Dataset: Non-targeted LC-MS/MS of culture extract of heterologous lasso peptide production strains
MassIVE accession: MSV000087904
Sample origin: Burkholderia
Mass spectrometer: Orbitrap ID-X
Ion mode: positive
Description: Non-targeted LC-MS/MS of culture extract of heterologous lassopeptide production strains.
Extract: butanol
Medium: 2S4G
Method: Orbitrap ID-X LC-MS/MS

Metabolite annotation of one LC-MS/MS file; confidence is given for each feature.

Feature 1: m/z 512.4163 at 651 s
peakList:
  - {moz: 87.0441, intensity: 3}
  - {moz: 89.0597, intensity: 100, ion: "C4H9O2+"}
  - {moz: 133.0860, intensity: 69, ion: "C6H13O3+"}
  - {moz: 177.1124, intensity: 12, ion: "C8H17O4+"}
  - {moz: 221.1388, intensity: 3}
  - {moz: 239.1494, intensity: 5, ion: "C10H23O6+"}
  - {moz: 283.1760, intensity: 5, ion: "C12H27O7+"}
  - {moz: 327.2018, intensity: 59, ion: "C14H31O8+"}
Call: Ion C26H58NO8+, likely [M+NH4]+ of C26H54O8; structure open. (p = 0.96).
Candidates for C26H54O8 [M+NH4]+, with the chance of each: Dodecylheptaglycol, CCCCCCCCCCCCOCCOCCOCCOCCOCCOCCOCCO, p=0.30; CCCCCCCCCCC(C)OCCOCCOCCOCCOCCOCCOCCO (in silico), p=0.05; something else, p=0.65

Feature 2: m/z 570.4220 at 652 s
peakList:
  - {moz: 73.0648, intensity: 3}
  - {moz: 85.1012, intensity: 8, ion: "C6H13+"}
  - {moz: 87.0441, intensity: 10, ion: "C4H7O2+"}
  - {moz: 89.0597, intensity: 100, ion: "C4H9O2+"}
  - {moz: 103.0390, intensity: 34, ion: "C4H7O3+"}
  - {moz: 103.0753, intensity: 5, ion: "C5H11O2+"}
  - {moz: 117.0910, intensity: 4, ion: "C6H13O2+"}
  - {moz: 131.0704, intensity: 4}
  - {moz: 133.0860, intensity: 57, ion: "C6H13O3+"}
  - {moz: 177.1124, intensity: 15, ion: "C8H17O4+"}
  - {moz: 221.1387, intensity: 3}
  - {moz: 283.1758, intensity: 3}
  - {moz: 327.2018, intensity: 4}
  - {moz: 371.2281, intensity: 29, ion: "C16H35O9+"}
Call: Ion C28H60NO10+, likely [M+NH4]+ of C28H56O10; structure open. Likely class: Carboxylic acids and derivatives. (p = 0.95).
Candidates for C28H56O10 [M+NH4]+, with the chance of each: CCCCCCCCCCCCOC(=O)COCCOCCOCCOCCOCCOCCOCCO (in silico), p=0.12; CCCCCCCCCCCCOCCOCCOCCOCCOCCOCCOCCOCC(=O)O, p=0.05; something else, p=0.83

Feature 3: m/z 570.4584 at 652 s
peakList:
  - {moz: 73.0648, intensity: 2}
  - {moz: 85.1012, intensity: 6, ion: "C6H13+"}
  - {moz: 87.0441, intensity: 8, ion: "C4H7O2+"}
  - {moz: 89.0597, intensity: 100, ion: "C4H9O2+"}
  - {moz: 103.0390, intensity: 5, ion: "C4H7O3+"}
  - {moz: 117.0910, intensity: 3}
  - {moz: 131.0704, intensity: 2}
  - {moz: 133.0860, intensity: 62, ion: "C6H13O3+"}
  - {moz: 177.1124, intensity: 15, ion: "C8H17O4+"}
  - {moz: 221.1385, intensity: 3}
  - {moz: 283.1754, intensity: 4}
  - {moz: 327.2020, intensity: 3}
  - {moz: 371.2278, intensity: 31, ion: "C16H35O9+"}
  - {moz: 553.4291, intensity: 4}
Call: Ion C29H64NO9+, likely [M+NH4]+ of C29H60O9; structure open. Likely class: Organooxygen compounds. (p = 0.95).
Candidates for C29H60O9 [M+NH4]+, with the chance of each: CCCCCCCCCCCC(C)OCCOCCOCCOCCOCCOCCOCCOCCO, p=0.26; CCCCCCCCCCCCCOCCOCCOCCOCCOCCOCCOCCOCCO, p=0.14; CCCCCCCCCCC(CC)OCCOCCOCCOCCOCCOCCOCCOCCO (in silico), p=0.04; CCCCCCC(CCCCCC)OCCOCCOCCOCCOCCOCCOCCOCCO (in silico), p=0.03; something else, p=0.53

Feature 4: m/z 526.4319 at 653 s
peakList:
  - {moz: 71.0854, intensity: 10, ion: "C5H11+"}
  - {moz: 85.1010, intensity: 6, ion: "C6H13+"}
  - {moz: 87.0439, intensity: 5, ion: "C4H7O2+"}
  - {moz: 89.0595, intensity: 100}
  - {moz: 103.0388, intensity: 4, ion: "C4H7O3+"}
  - {moz: 133.0858, intensity: 63}
  - {moz: 177.1121, intensity: 12}
  - {moz: 221.1383, intensity: 3}
  - {moz: 239.1489, intensity: 3}
  - {moz: 283.1748, intensity: 4}
  - {moz: 327.2010, intensity: 38, ion: "C14H31O8+"}
  - {moz: 509.4031, intensity: 5}
Call: Ion C27H60NO8+, likely [M+NH4]+ of C27H56O8; structure open. Likely class: Organooxygen compounds. (p = 0.99).
Candidates for C27H56O8 [M+NH4]+, with the chance of each: CCCCCCCCCCCCCOCCOCCOCCOCCOCCOCCOCCO, p=0.19; CCCCCCCCCCCC(C)OCCOCCOCCOCCOCCOCCOCCO (in silico), p=0.10; something else, p=0.71

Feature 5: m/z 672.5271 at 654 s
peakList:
  - {moz: 85.1012, intensity: 2}
  - {moz: 87.0440, intensity: 12, ion: "C4H7O2+"}
  - {moz: 89.0597, intensity: 100, ion: "C4H9O2+"}
  - {moz: 103.0390, intensity: 12, ion: "C4H7O3+"}
  - {moz: 117.0910, intensity: 3}
  - {moz: 131.0704, intensity: 4}
  - {moz: 133.0860, intensity: 64, ion: "C6H13O3+"}
  - {moz: 173.1538, intensity: 3}
  - {moz: 177.1124, intensity: 14, ion: "C8H17O4+"}
  - {moz: 221.1386, intensity: 4}
  - {moz: 241.2167, intensity: 3}
  - {moz: 415.2538, intensity: 2}
  - {moz: 459.2799, intensity: 27, ion: "C20H43O11+"}
  - {moz: 672.5195, intensity: 3, ion: "C34H74NO11+ precursor"}
Call: Ion C34H74NO11+, likely [M+NH4]+ of C34H70O11; structure open. Likely class: Organooxygen compounds. (p = 0.93).
Candidates for C34H70O11 [M+NH4]+, with the chance of each: CCCCCCCCCCCCCCOCCOCCOCCOCCOCCOCCOCCOCCOCCOCCO, p=0.28; CCCCCCCCCCCCC(C)OCCOCCOCCOCCOCCOCCOCCOCCOCCOCCO (in silico), p=0.05; something else, p=0.67

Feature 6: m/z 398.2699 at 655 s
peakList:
  - {moz: 69.0698, intensity: 27, ion: "C5H9+"}
  - {moz: 81.0698, intensity: 18, ion: "C6H9+"}
  - {moz: 87.0804, intensity: 16, ion: "C5H11O+"}
  - {moz: 95.0854, intensity: 15, ion: "C7H11+"}
  - {moz: 107.0856, intensity: 14, ion: "C8H11+"}
  - {moz: 145.1013, intensity: 19, ion: "C11H13+"}
  - {moz: 149.0238, intensity: 19, ion: "C8H5O3+"}
  - {moz: 159.1172, intensity: 27, ion: "C12H15+"}
  - {moz: 173.1328, intensity: 33, ion: "C13H17+"}
  - {moz: 175.1483, intensity: 28, ion: "C13H19+"}
  - {moz: 187.1485, intensity: 35, ion: "C14H19+"}
  - {moz: 229.1958, intensity: 58, ion: "C17H25+"}
  - {moz: 256.1339, intensity: 100, ion: "C16H18NO2+"}
  - {moz: 366.2433, intensity: 23, ion: "C24H32NO2+"}
Call: The ion is best explained as C25H36NO3+.

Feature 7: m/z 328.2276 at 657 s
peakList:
  - {moz: 91.0539, intensity: 20, ion: "C7H7+"}
  - {moz: 103.0538, intensity: 30, ion: "C8H7+"}
  - {moz: 107.0487, intensity: 15, ion: "C7H7O+"}
  - {moz: 107.0851, intensity: 16, ion: "C8H11+"}
  - {moz: 121.1008, intensity: 16, ion: "C9H13+"}
  - {moz: 131.0488, intensity: 26, ion: "C9H7O+"}
  - {moz: 136.1117, intensity: 38, ion: "C9H14N+"}
  - {moz: 150.1273, intensity: 34, ion: "C10H16N+"}
  - {moz: 164.1430, intensity: 33, ion: "C11H18N+"}
  - {moz: 178.1588, intensity: 15, ion: "C12H20N+"}
  - {moz: 179.1666, intensity: 15}
  - {moz: 208.1331, intensity: 17, ion: "C12H18NO2+"}
  - {moz: 286.1801, intensity: 24, ion: "C18H24NO2+"}
  - {moz: 328.2271, intensity: 100, ion: "C21H30NO2+ precursor"}
Call: Ion C21H30NO2+, likely [M+H]+ of C21H29NO2; structure open. Likely class: Carboxylic acids and derivatives. (p = 0.85)

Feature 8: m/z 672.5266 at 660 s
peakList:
  - {moz: 87.0440, intensity: 13, ion: "C4H7O2+"}
  - {moz: 89.0596, intensity: 100, ion: "C4H9O2+"}
  - {moz: 103.0389, intensity: 16, ion: "C4H7O3+"}
  - {moz: 117.0910, intensity: 2}
  - {moz: 131.0703, intensity: 4}
  - {moz: 133.0859, intensity: 65, ion: "C6H13O3+"}
  - {moz: 175.0968, intensity: 3}
  - {moz: 177.1123, intensity: 14, ion: "C8H17O4+"}
  - {moz: 221.1387, intensity: 4}
  - {moz: 283.1755, intensity: 3}
  - {moz: 415.2543, intensity: 2}
  - {moz: 459.2803, intensity: 23, ion: "C20H43O11+"}
  - {moz: 473.2590, intensity: 4}
Call: Ion C34H74NO11+, likely [M+NH4]+ of C34H70O11; structure open. Likely class: Organooxygen compounds. (p = 0.93).
Candidates for C34H70O11 [M+NH4]+, with the chance of each: CCCCCCCCCCCCCCOCCOCCOCCOCCOCCOCCOCCOCCOCCOCCO, p=0.28; CCCCCCCCCCCCC(C)OCCOCCOCCOCCOCCOCCOCCOCCOCCOCCO (in silico), p=0.05; something else, p=0.67

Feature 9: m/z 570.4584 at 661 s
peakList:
  - {moz: 85.1012, intensity: 3}
  - {moz: 87.0440, intensity: 5, ion: "C4H7O2+"}
  - {moz: 89.0597, intensity: 100, ion: "C4H9O2+"}
  - {moz: 133.0860, intensity: 63, ion: "C6H13O3+"}
  - {moz: 177.1124, intensity: 15, ion: "C8H17O4+"}
  - {moz: 221.1387, intensity: 3}
  - {moz: 283.1757, intensity: 4}
  - {moz: 327.2017, intensity: 4}
  - {moz: 371.2280, intensity: 35, ion: "C16H35O9+"}
Call: Ion C29H64NO9+, likely [M+NH4]+ of C29H60O9; structure open. Likely class: Organooxygen compounds. (p = 0.96).
Candidates for C29H60O9 [M+NH4]+, with the chance of each: CCCCCCCCCCCC(C)OCCOCCOCCOCCOCCOCCOCCOCCO, p=0.26; CCCCCCCCCCCCCOCCOCCOCCOCCOCCOCCOCCOCCO, p=0.14; CCCCCCCCCCC(CC)OCCOCCOCCOCCOCCOCCOCCOCCO (in silico), p=0.04; CCCCCCC(CCCCCC)OCCOCCOCCOCCOCCOCCOCCOCCO (in silico), p=0.03; something else, p=0.53

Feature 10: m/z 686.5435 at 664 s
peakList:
  - {moz: 87.0439, intensity: 10, ion: "C4H7O2+"}
  - {moz: 89.0596, intensity: 100, ion: "C4H9O2+"}
  - {moz: 131.0704, intensity: 3}
  - {moz: 133.0860, intensity: 70, ion: "C6H13O3+"}
  - {moz: 175.0970, intensity: 2}
  - {moz: 177.1125, intensity: 15, ion: "C8H17O4+"}
  - {moz: 221.1391, intensity: 4, ion: "C10H21O5+"}
  - {moz: 239.1499, intensity: 3}
  - {moz: 255.2329, intensity: 6, ion: "C16H31O2+"}
  - {moz: 327.2023, intensity: 2}
  - {moz: 371.2299, intensity: 2}
  - {moz: 415.2557, intensity: 4, ion: "C18H39O10+"}
  - {moz: 459.2822, intensity: 37}
  - {moz: 686.5438, intensity: 21, ion: "C35H76NO11+ precursor"}
Call: Ion C35H76NO11+, likely [M+NH4]+ of C35H72O11; structure open. (p = 0.92).
Candidates for C35H72O11 [M+NH4]+, with the chance of each: CCCCCCCCCCCCCCCOCCOCCOCCOCCOCCOCCOCCOCCOCCOCCO, p=0.33; CCCCCCCCCCCCCC(C)OCCOCCOCCOCCOCCOCCOCCOCCOCCOCCO (in silico), p=0.04; something else, p=0.63

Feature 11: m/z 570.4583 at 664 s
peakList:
  - {moz: 87.0441, intensity: 5, ion: "C4H7O2+"}
  - {moz: 89.0597, intensity: 100, ion: "C4H9O2+"}
  - {moz: 133.0860, intensity: 65, ion: "C6H13O3+"}
  - {moz: 177.1124, intensity: 15, ion: "C8H17O4+"}
  - {moz: 221.1386, intensity: 2}
  - {moz: 283.1759, intensity: 4, ion: "C12H27O7+"}
  - {moz: 327.2018, intensity: 5, ion: "C14H31O8+"}
  - {moz: 371.2281, intensity: 50, ion: "C16H35O9+"}
  - {moz: 570.4579, intensity: 2, ion: "C29H64NO9+ precursor"}
Call: Ion C29H64NO9+, likely [M+NH4]+ of C29H60O9; structure open. Likely class: Organooxygen compounds. (p = 0.96).
Candidates for C29H60O9 [M+NH4]+, with the chance of each: CCCCCCCCCCCC(C)OCCOCCOCCOCCOCCOCCOCCOCCO, p=0.26; CCCCCCCCCCCCCOCCOCCOCCOCCOCCOCCOCCOCCO, p=0.14; CCCCCCCCCCC(CC)OCCOCCOCCOCCOCCOCCOCCOCCO (in silico), p=0.04; CCCCCCC(CCCCCC)OCCOCCOCCOCCOCCOCCOCCOCCO (in silico), p=0.03; something else, p=0.53

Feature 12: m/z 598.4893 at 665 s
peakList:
  - {moz: 87.0437, intensity: 7, ion: "C4H7O2+"}
  - {moz: 89.0593, intensity: 100}
  - {moz: 133.0855, intensity: 70}
  - {moz: 177.1119, intensity: 17}
  - {moz: 221.1383, intensity: 4}
  - {moz: 239.1489, intensity: 2}
  - {moz: 283.1755, intensity: 5, ion: "C12H27O7+"}
  - {moz: 327.2019, intensity: 5, ion: "C14H31O8+"}
  - {moz: 371.2279, intensity: 65, ion: "C16H35O9+"}
  - {moz: 598.4893, intensity: 18, ion: "C31H68NO9+ precursor"}
Call: Ion C31H68NO9+, likely [M+NH4]+ of C31H64O9; structure open. (p = 0.93).
Candidates for C31H64O9 [M+NH4]+, with the chance of each: CCCCCCCCCCCCCCCOCCOCCOCCOCCOCCOCCOCCOCCO, p=0.26; CCCCCCCCCCCCCC(C)OCCOCCOCCOCCOCCOCCOCCOCCO (in silico), p=0.05; CC(C)CCCC(C)CCCC(C)CCOCCOCCOCCOCCOCCOCCOCCOCCO, p=0.04; something else, p=0.65

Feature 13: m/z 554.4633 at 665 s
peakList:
  - {moz: 87.0437, intensity: 4, ion: "C4H7O2+"}
  - {moz: 89.0594, intensity: 100}
  - {moz: 133.0856, intensity: 70}
  - {moz: 177.1120, intensity: 12}
  - {moz: 195.1229, intensity: 2}
  - {moz: 221.1386, intensity: 3}
  - {moz: 239.1490, intensity: 6, ion: "C10H23O6+"}
  - {moz: 283.1755, intensity: 7, ion: "C12H27O7+"}
  - {moz: 291.1595, intensity: 4}
  - {moz: 327.2015, intensity: 83, ion: "C14H31O8+"}
  - {moz: 554.4628, intensity: 15, ion: "C29H64NO8+ precursor"}
Call: Ion C29H64NO8+, likely [M+NH4]+ of C29H60O8; structure open. (p = 0.99).
Candidates for C29H60O8 [M+NH4]+, with the chance of each: CCCCCCCCCCCCCCCOCCOCCOCCOCCOCCOCCOCCO, p=0.24; CCCCCCCCCCCCCC(C)OCCOCCOCCOCCOCCOCCOCCO (in silico), p=0.06; something else, p=0.70

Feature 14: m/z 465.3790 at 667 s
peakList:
  - {moz: 87.0437, intensity: 2}
  - {moz: 89.0594, intensity: 100}
  - {moz: 133.0856, intensity: 47}
  - {moz: 177.1120, intensity: 9}
  - {moz: 195.1224, intensity: 4}
  - {moz: 239.1488, intensity: 4}
  - {moz: 283.1754, intensity: 17, ion: "C12H27O7+"}
Call: Ion C25H53O7+, likely [M+H]+ of C25H52O7; structure open. Likely class: Organooxygen compounds. (p = 0.99).
Candidates for C25H52O7 [M+H]+, with the chance of each: CCCCCCCCCCCCCOCCOCCOCCOCCOCCOCCO, p=0.18; CCCCCCCCCCCC(C)OCCOCCOCCOCCOCCOCCO (in silico), p=0.09; something else, p=0.73

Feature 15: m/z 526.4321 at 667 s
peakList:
  - {moz: 87.0440, intensity: 3}
  - {moz: 89.0597, intensity: 100}
  - {moz: 133.0860, intensity: 72}
  - {moz: 177.1123, intensity: 13}
  - {moz: 221.1387, intensity: 3}
  - {moz: 239.1492, intensity: 5, ion: "C10H23O6+"}
  - {moz: 283.1755, intensity: 5, ion: "C12H27O7+"}
  - {moz: 327.2014, intensity: 68, ion: "C14H31O8+"}
Call: Ion C27H60NO8+, likely [M+NH4]+ of C27H56O8; structure open. Likely class: Organooxygen compounds. (p = 0.99).
Candidates for C27H56O8 [M+NH4]+, with the chance of each: CCCCCCCCCCCCCOCCOCCOCCOCCOCCOCCOCCO, p=0.19; CCCCCCCCCCCC(C)OCCOCCOCCOCCOCCOCCOCCO (in silico), p=0.10; something else, p=0.71

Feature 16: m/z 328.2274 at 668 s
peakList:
  - {moz: 79.0543, intensity: 35, ion: "C6H7+"}
  - {moz: 81.0699, intensity: 22, ion: "C6H9+"}
  - {moz: 93.0699, intensity: 45, ion: "C7H9+"}
  - {moz: 107.0856, intensity: 62, ion: "C8H11+"}
  - {moz: 121.1013, intensity: 26, ion: "C9H13+"}
  - {moz: 135.1170, intensity: 43, ion: "C10H15+"}
  - {moz: 149.1327, intensity: 30, ion: "C11H17+"}
  - {moz: 191.1797, intensity: 76, ion: "C14H23+"}
  - {moz: 198.0914, intensity: 22, ion: "C13H12NO+"}
  - {moz: 212.1075, intensity: 36, ion: "C14H14NO+"}
  - {moz: 254.1544, intensity: 32, ion: "C17H20NO+"}
  - {moz: 268.1703, intensity: 32, ion: "C18H22NO+"}
  - {moz: 310.2173, intensity: 27, ion: "C21H28NO+"}
  - {moz: 328.2277, intensity: 100, ion: "C21H30NO2+ precursor"}
Call: Composition C21H30NO2+; not identified further. (p = 0.99)

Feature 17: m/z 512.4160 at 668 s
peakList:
  - {moz: 87.0440, intensity: 3}
  - {moz: 89.0596, intensity: 100, ion: "C4H9O2+"}
  - {moz: 133.0859, intensity: 67, ion: "C6H13O3+"}
  - {moz: 177.1123, intensity: 12, ion: "C8H17O4+"}
  - {moz: 221.1386, intensity: 3}
  - {moz: 239.1492, intensity: 4, ion: "C10H23O6+"}
  - {moz: 283.1757, intensity: 6, ion: "C12H27O7+"}
  - {moz: 327.2014, intensity: 51, ion: "C14H31O8+"}
Call: Ion C26H58NO8+, likely [M+NH4]+ of C26H54O8; structure open. Likely class: Organooxygen compounds. (p = 0.96).
Candidates for C26H54O8 [M+NH4]+, with the chance of each: Dodecylheptaglycol, CCCCCCCCCCCCOCCOCCOCCOCCOCCOCCOCCO, p=0.30; CCCCCCCCCCC(C)OCCOCCOCCOCCOCCOCCOCCO (in silico), p=0.05; something else, p=0.65

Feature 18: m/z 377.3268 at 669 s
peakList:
  - {moz: 71.0853, intensity: 2}
  - {moz: 89.0594, intensity: 100}
  - {moz: 107.0701, intensity: 3}
  - {moz: 133.0858, intensity: 37}
  - {moz: 151.0964, intensity: 7, ion: "C6H15O4+"}
  - {moz: 177.1123, intensity: 5}
  - {moz: 195.1228, intensity: 33, ion: "C8H19O5+"}
Call: Ion C21H45O5+, likely [M+H]+ of C21H44O5; structure open. (p = 0.98).
Candidates for C21H44O5 [M+H]+, with the chance of each: 2-[2-[2-(2-tridecoxyethoxy)ethoxy]ethoxy]ethanol, CCCCCCCCCCCCCOCCOCCOCCOCCO, p=0.46; 2-[2-[2-[2-(11-methyldodecoxy)ethoxy]ethoxy]ethoxy]ethanol, CC(C)CCCCCCCCCCOCCOCCOCCOCCO, p=0.03; something else, p=0.51

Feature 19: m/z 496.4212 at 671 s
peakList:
  - {moz: 71.0856, intensity: 3}
  - {moz: 87.0441, intensity: 6, ion: "C4H7O2+"}
  - {moz: 89.0597, intensity: 100}
  - {moz: 103.0391, intensity: 5, ion: "C4H7O3+"}
  - {moz: 133.0860, intensity: 53}
  - {moz: 177.1124, intensity: 12}
  - {moz: 195.1230, intensity: 6, ion: "C8H19O5+"}
  - {moz: 239.1493, intensity: 5, ion: "C10H23O6+"}
  - {moz: 283.1758, intensity: 58, ion: "C12H27O7+"}
  - {moz: 297.1554, intensity: 2}
Call: Ion C26H58NO7+, likely [M+NH4]+ of C26H54O7; structure open. Likely class: Organooxygen compounds. (p = 0.92).
Candidates for C26H54O7 [M+NH4]+, with the chance of each: 3,6,9,12,15,18-Hexaoxadotriacontan-1-ol, CCCCCCCCCCCCCCOCCOCCOCCOCCOCCOCCO, p=0.30; CCCCCCCCCCCCC(C)OCCOCCOCCOCCOCCOCCO (in silico), p=0.07; something else, p=0.63

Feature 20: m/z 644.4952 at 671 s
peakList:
  - {moz: 87.0440, intensity: 8, ion: "C4H7O2+"}
  - {moz: 89.0597, intensity: 100, ion: "C4H9O2+"}
  - {moz: 131.0704, intensity: 3, ion: "C6H11O3+"}
  - {moz: 133.0860, intensity: 63, ion: "C6H13O3+"}
  - {moz: 177.1123, intensity: 14, ion: "C8H17O4+"}
  - {moz: 221.1387, intensity: 4, ion: "C10H21O5+"}
  - {moz: 283.1755, intensity: 3, ion: "C12H27O7+"}
  - {moz: 371.2277, intensity: 2, ion: "C16H35O9+"}
  - {moz: 415.2542, intensity: 3, ion: "C18H39O10+"}
  - {moz: 459.2801, intensity: 26, ion: "C20H43O11+"}
  - {moz: 644.4929, intensity: 2, ion: "C32H70NO11+ precursor"}
Call: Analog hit: Polidocanol | CCCCCCCCCCCCOCCOCCOCCOCCOCCOCCOCCOCCOCCO | [M+NH4]+ | delta +44.0262 | +C2H4O. Ion C32H70NO11+, neutral C32H66O11. Treat the relationship as a lead only.

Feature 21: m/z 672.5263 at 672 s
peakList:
  - {moz: 87.0440, intensity: 9, ion: "C4H7O2+"}
  - {moz: 89.0596, intensity: 100, ion: "C4H9O2+"}
  - {moz: 103.0389, intensity: 2}
  - {moz: 131.0703, intensity: 3}
  - {moz: 133.0859, intensity: 65, ion: "C6H13O3+"}
  - {moz: 177.1122, intensity: 15, ion: "C8H17O4+"}
  - {moz: 221.1385, intensity: 4}
  - {moz: 283.1758, intensity: 2}
  - {moz: 371.2284, intensity: 2}
  - {moz: 415.2542, intensity: 3}
  - {moz: 459.2797, intensity: 30, ion: "C20H43O11+"}
  - {moz: 672.5208, intensity: 4, ion: "C34H74NO11+ precursor"}
Call: Ion C34H74NO11+, likely [M+NH4]+ of C34H70O11; structure open. Likely class: Organooxygen compounds. (p = 0.93).
Candidates for C34H70O11 [M+NH4]+, with the chance of each: CCCCCCCCCCCCCCOCCOCCOCCOCCOCCOCCOCCOCCOCCOCCO, p=0.28; CCCCCCCCCCCCC(C)OCCOCCOCCOCCOCCOCCOCCOCCOCCOCCO (in silico), p=0.05; something else, p=0.67

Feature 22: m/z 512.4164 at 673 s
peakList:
  - {moz: 87.0437, intensity: 3}
  - {moz: 89.0594, intensity: 100, ion: "C4H9O2+"}
  - {moz: 90.0627, intensity: 18}
  - {moz: 133.0856, intensity: 60, ion: "C6H13O3+"}
  - {moz: 134.0890, intensity: 18}
  - {moz: 177.1119, intensity: 9, ion: "C8H17O4+"}
  - {moz: 178.1154, intensity: 5}
  - {moz: 239.1488, intensity: 3}
  - {moz: 283.1754, intensity: 3}
  - {moz: 284.1783, intensity: 2}
  - {moz: 327.2014, intensity: 27, ion: "C14H31O8+"}
  - {moz: 328.2050, intensity: 32}
Call: Ion C26H58NO8+, likely [M+NH4]+ of C26H54O8; structure open. Likely class: Organooxygen compounds. (p = 0.93).
Candidates for C26H54O8 [M+NH4]+, with the chance of each: Dodecylheptaglycol, CCCCCCCCCCCCOCCOCCOCCOCCOCCOCCOCCO, p=0.30; CCCCCCCCCCC(C)OCCOCCOCCOCCOCCOCCOCCO (in silico), p=0.05; something else, p=0.65

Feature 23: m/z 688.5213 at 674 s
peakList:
  - {moz: 87.0440, intensity: 10, ion: "C4H7O2+"}
  - {moz: 89.0597, intensity: 100, ion: "C4H9O2+"}
  - {moz: 131.0704, intensity: 3, ion: "C6H11O3+"}
  - {moz: 133.0860, intensity: 63, ion: "C6H13O3+"}
  - {moz: 175.0968, intensity: 2, ion: "C8H15O4+"}
  - {moz: 177.1124, intensity: 13, ion: "C8H17O4+"}
  - {moz: 221.1389, intensity: 4, ion: "C10H21O5+"}
  - {moz: 283.1761, intensity: 3, ion: "C12H27O7+"}
  - {moz: 459.2806, intensity: 2, ion: "C20H43O11+"}
  - {moz: 503.3068, intensity: 23, ion: "C22H47O12+"}
  - {moz: 688.5261, intensity: 3, ion: "C34H74NO12+ precursor"}
Call: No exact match. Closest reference: Polidocanol, CCCCCCCCCCCCOCCOCCOCCOCCOCCOCCOCCOCCOCCO ([M+NH4]+ 600.4681), shifted by +88.0524 (+C4H8O2). Likely C34H70O12, observed as [M+NH4]+. The scaffold is a hypothesis.

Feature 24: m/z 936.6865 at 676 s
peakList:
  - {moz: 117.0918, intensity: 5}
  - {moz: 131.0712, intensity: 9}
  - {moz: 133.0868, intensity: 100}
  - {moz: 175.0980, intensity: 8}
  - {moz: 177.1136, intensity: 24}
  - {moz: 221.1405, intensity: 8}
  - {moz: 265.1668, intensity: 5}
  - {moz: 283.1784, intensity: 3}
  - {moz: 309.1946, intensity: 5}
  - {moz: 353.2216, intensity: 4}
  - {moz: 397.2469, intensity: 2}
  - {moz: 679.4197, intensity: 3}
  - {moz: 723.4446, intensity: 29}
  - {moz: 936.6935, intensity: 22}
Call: No confident match or formula.

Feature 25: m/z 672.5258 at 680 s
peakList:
  - {moz: 87.0440, intensity: 8, ion: "C4H7O2+"}
  - {moz: 89.0596, intensity: 100, ion: "C4H9O2+"}
  - {moz: 131.0703, intensity: 3}
  - {moz: 133.0859, intensity: 66, ion: "C6H13O3+"}
  - {moz: 177.1123, intensity: 14, ion: "C8H17O4+"}
  - {moz: 221.1387, intensity: 4}
  - {moz: 371.2278, intensity: 2}
  - {moz: 415.2542, intensity: 3}
  - {moz: 459.2798, intensity: 30, ion: "C20H43O11+"}
  - {moz: 672.5245, intensity: 2, ion: "C34H74NO11+ precursor"}
Call: Ion C34H74NO11+, likely [M+NH4]+ of C34H70O11; structure open. Likely class: Organooxygen compounds. (p = 0.93).
Candidates for C34H70O11 [M+NH4]+, with the chance of each: CCCCCCCCCCCCCCOCCOCCOCCOCCOCCOCCOCCOCCOCCOCCO, p=0.28; CCCCCCCCCCCCC(C)OCCOCCOCCOCCOCCOCCOCCOCCOCCOCCO (in silico), p=0.05; something else, p=0.67

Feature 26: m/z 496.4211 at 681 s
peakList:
  - {moz: 87.0440, intensity: 2}
  - {moz: 89.0596, intensity: 100}
  - {moz: 133.0859, intensity: 61}
  - {moz: 177.1123, intensity: 14}
  - {moz: 195.1228, intensity: 6, ion: "C8H19O5+"}
  - {moz: 239.1492, intensity: 5, ion: "C10H23O6+"}
  - {moz: 283.1754, intensity: 79, ion: "C12H27O7+"}
Call: Ion C26H58NO7+, likely [M+NH4]+ of C26H54O7; structure open. (p = 0.92).
Candidates for C26H54O7 [M+NH4]+, with the chance of each: 3,6,9,12,15,18-Hexaoxadotriacontan-1-ol, CCCCCCCCCCCCCCOCCOCCOCCOCCOCCOCCO, p=0.30; CCCCCCCCCCCCC(C)OCCOCCOCCOCCOCCOCCO (in silico), p=0.07; something else, p=0.63

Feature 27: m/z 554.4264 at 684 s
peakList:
  - {moz: 73.0283, intensity: 4, ion: "C3H5O2+"}
  - {moz: 85.1011, intensity: 5, ion: "C6H13+"}
  - {moz: 87.0440, intensity: 17, ion: "C4H7O2+"}
  - {moz: 89.0596, intensity: 100, ion: "C4H9O2+"}
  - {moz: 103.0389, intensity: 36, ion: "C4H7O3+"}
  - {moz: 103.0753, intensity: 6, ion: "C5H11O2+"}
  - {moz: 131.0703, intensity: 5, ion: "C6H11O3+"}
  - {moz: 133.0859, intensity: 60, ion: "C6H13O3+"}
  - {moz: 177.1122, intensity: 12, ion: "C8H17O4+"}
  - {moz: 211.2061, intensity: 6, ion: "C14H27O+"}
  - {moz: 239.1490, intensity: 4}
  - {moz: 283.1761, intensity: 4, ion: "C12H27O7+"}
  - {moz: 327.2016, intensity: 53, ion: "C14H31O8+"}
  - {moz: 341.1805, intensity: 7, ion: "C14H29O9+"}
Call: Ion C28H60NO9+, likely [M+NH4]+ of C28H56O9; structure open. Likely class: Carboxylic acids and derivatives. (p = 0.94)

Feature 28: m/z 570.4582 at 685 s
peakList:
  - {moz: 87.0440, intensity: 5, ion: "C4H7O2+"}
  - {moz: 89.0596, intensity: 100, ion: "C4H9O2+"}
  - {moz: 133.0859, intensity: 64, ion: "C6H13O3+"}
  - {moz: 177.1123, intensity: 15, ion: "C8H17O4+"}
  - {moz: 221.1387, intensity: 3}
  - {moz: 283.1755, intensity: 5, ion: "C12H27O7+"}
  - {moz: 327.2015, intensity: 4, ion: "C14H31O8+"}
  - {moz: 371.2278, intensity: 45, ion: "C16H35O9+"}
Call: Ion C29H64NO9+, likely [M+NH4]+ of C29H60O9; structure open. Likely class: Organooxygen compounds. (p = 0.96).
Candidates for C29H60O9 [M+NH4]+, with the chance of each: CCCCCCCCCCCC(C)OCCOCCOCCOCCOCCOCCOCCOCCO, p=0.26; CCCCCCCCCCCCCOCCOCCOCCOCCOCCOCCOCCOCCO, p=0.14; CCCCCCCCCCC(CC)OCCOCCOCCOCCOCCOCCOCCOCCO (in silico), p=0.04; CCCCCCC(CCCCCC)OCCOCCOCCOCCOCCOCCOCCOCCO (in silico), p=0.03; something else, p=0.53

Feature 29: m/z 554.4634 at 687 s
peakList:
  - {moz: 85.1011, intensity: 6, ion: "C6H13+"}
  - {moz: 87.0440, intensity: 10, ion: "C4H7O2+"}
  - {moz: 89.0596, intensity: 100}
  - {moz: 103.0389, intensity: 11, ion: "C4H7O3+"}
  - {moz: 117.0910, intensity: 4}
  - {moz: 131.1069, intensity: 4}
  - {moz: 133.0860, intensity: 45}
  - {moz: 177.1125, intensity: 12}
  - {moz: 211.2065, intensity: 5, ion: "C14H27O+"}
  - {moz: 239.1499, intensity: 3}
  - {moz: 257.2484, intensity: 6, ion: "C16H33O2+"}
  - {moz: 283.1765, intensity: 4}
  - {moz: 327.2029, intensity: 31}
  - {moz: 341.1821, intensity: 4}
Call: Ion C29H64NO8+, likely [M+NH4]+ of C29H60O8; structure open. (p = 0.96).
Candidates for C29H60O8 [M+NH4]+, with the chance of each: CCCCCCCCCCCCCCCOCCOCCOCCOCCOCCOCCOCCO, p=0.24; CCCCCCCCCCCCCC(C)OCCOCCOCCOCCOCCOCCOCCO (in silico), p=0.06; something else, p=0.70

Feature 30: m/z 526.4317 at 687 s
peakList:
  - {moz: 87.0440, intensity: 3}
  - {moz: 89.0596, intensity: 100}
  - {moz: 133.0858, intensity: 69}
  - {moz: 177.1121, intensity: 13}
  - {moz: 221.1384, intensity: 3}
  - {moz: 239.1490, intensity: 5, ion: "C10H23O6+"}
  - {moz: 283.1754, intensity: 5, ion: "C12H27O7+"}
  - {moz: 327.2012, intensity: 59, ion: "C14H31O8+"}
Call: Ion C27H60NO8+, likely [M+NH4]+ of C27H56O8; structure open. Likely class: Organooxygen compounds. (p = 0.99).
Candidates for C27H56O8 [M+NH4]+, with the chance of each: CCCCCCCCCCCCCOCCOCCOCCOCCOCCOCCOCCO, p=0.19; CCCCCCCCCCCC(C)OCCOCCOCCOCCOCCOCCOCCO (in silico), p=0.10; something else, p=0.71

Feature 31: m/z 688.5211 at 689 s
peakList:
  - {moz: 87.0441, intensity: 10, ion: "C4H7O2+"}
  - {moz: 89.0597, intensity: 100, ion: "C4H9O2+"}
  - {moz: 131.0704, intensity: 3, ion: "C6H11O3+"}
  - {moz: 133.0861, intensity: 62, ion: "C6H13O3+"}
  - {moz: 177.1125, intensity: 14, ion: "C8H17O4+"}
  - {moz: 221.1391, intensity: 4, ion: "C10H21O5+"}
  - {moz: 283.1761, intensity: 3, ion: "C12H27O7+"}
  - {moz: 459.2807, intensity: 2, ion: "C20H43O11+"}
  - {moz: 503.3069, intensity: 24, ion: "C22H47O12+"}
  - {moz: 688.5229, intensity: 3, ion: "C34H74NO12+ precursor"}
Call: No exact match. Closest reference: Polidocanol, CCCCCCCCCCCCOCCOCCOCCOCCOCCOCCOCCOCCOCCO ([M+NH4]+ 600.4681), shifted by +88.0524 (+C4H8O2). Likely C34H70O12, observed as [M+NH4]+. The link is tentative.

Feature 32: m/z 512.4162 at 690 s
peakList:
  - {moz: 87.0441, intensity: 3}
  - {moz: 89.0597, intensity: 100, ion: "C4H9O2+"}
  - {moz: 133.0860, intensity: 66, ion: "C6H13O3+"}
  - {moz: 177.1124, intensity: 12, ion: "C8H17O4+"}
  - {moz: 221.1388, intensity: 3}
  - {moz: 239.1493, intensity: 4, ion: "C10H23O6+"}
  - {moz: 283.1759, intensity: 5, ion: "C12H27O7+"}
  - {moz: 327.2018, intensity: 50, ion: "C14H31O8+"}
Call: Ion C26H58NO8+, likely [M+NH4]+ of C26H54O8; structure open. Likely class: Organooxygen compounds. (p = 0.96).
Candidates for C26H54O8 [M+NH4]+, with the chance of each: Dodecylheptaglycol, CCCCCCCCCCCCOCCOCCOCCOCCOCCOCCOCCO, p=0.30; CCCCCCCCCCC(C)OCCOCCOCCOCCOCCOCCOCCO (in silico), p=0.05; something else, p=0.65

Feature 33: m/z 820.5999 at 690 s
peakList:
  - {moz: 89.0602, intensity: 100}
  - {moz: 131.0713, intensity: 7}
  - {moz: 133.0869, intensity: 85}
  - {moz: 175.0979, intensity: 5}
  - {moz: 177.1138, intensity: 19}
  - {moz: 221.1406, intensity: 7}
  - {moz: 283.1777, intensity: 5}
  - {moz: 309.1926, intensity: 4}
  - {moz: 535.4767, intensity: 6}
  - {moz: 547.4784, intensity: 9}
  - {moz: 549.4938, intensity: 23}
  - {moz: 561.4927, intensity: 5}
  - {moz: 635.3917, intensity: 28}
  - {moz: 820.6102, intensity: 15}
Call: No annotation.
